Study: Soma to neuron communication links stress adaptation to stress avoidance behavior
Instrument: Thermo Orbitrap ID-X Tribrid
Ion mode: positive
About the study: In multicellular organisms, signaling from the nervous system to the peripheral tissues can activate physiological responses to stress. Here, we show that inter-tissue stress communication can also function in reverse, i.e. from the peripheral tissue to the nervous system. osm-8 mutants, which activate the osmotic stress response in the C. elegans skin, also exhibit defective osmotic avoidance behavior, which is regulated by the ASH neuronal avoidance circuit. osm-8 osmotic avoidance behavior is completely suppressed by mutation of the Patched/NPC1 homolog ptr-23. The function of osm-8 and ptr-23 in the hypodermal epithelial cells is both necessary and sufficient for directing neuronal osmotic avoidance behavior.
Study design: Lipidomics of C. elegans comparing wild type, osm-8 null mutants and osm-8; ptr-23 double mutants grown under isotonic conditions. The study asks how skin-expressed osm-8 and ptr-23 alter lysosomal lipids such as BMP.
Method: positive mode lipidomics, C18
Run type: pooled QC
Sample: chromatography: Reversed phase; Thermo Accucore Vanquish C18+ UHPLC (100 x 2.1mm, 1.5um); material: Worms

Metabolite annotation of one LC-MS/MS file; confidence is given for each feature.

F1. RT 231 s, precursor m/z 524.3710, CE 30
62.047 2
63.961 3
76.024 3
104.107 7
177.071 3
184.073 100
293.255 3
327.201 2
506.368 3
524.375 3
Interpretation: Lipid: LPC 18:0 (C26H54NO7P, [M+H]+).
Peak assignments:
104.107 C5H14NO+
184.073 C5H15NO4P+
524.375 C26H55NO7P+ precursor

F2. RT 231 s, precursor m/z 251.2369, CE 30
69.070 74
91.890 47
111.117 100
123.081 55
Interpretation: The ion is C17H31O+. Estimated probability 0.97.
Structure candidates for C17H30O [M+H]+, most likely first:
0.05 2-(3,5-dimethylcyclohexyl)-4-propan-2-ylcyclohexan-1-one, CC1CC(C)CC(C2CC(C(C)C)CCC2=O)C1
0.04 2-(3-ethylcyclohexyl)-4-propylcyclohexan-1-one, CCCC1CCC(=O)C(C2CCCC(CC)C2)C1
0.91 other
Peak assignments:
69.070 C5H9+
111.117 C8H15+

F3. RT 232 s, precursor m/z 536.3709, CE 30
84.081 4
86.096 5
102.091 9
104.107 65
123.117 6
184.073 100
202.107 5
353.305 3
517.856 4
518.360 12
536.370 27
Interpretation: Fragments are those of a lysophosphatidylcholine. Mass fits LPC 19:1, C27H54NO7P, as [M+H]+.
Peak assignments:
84.081 C5H10N+
86.096 C5H12N+
102.091 C5H12NO+
104.107 C5H14NO+
123.117 C9H15+
184.073 C5H15NO4P+
202.107 C9H16NO4+
518.360 C27H53NO6P+
536.370 C27H55NO7P+ precursor
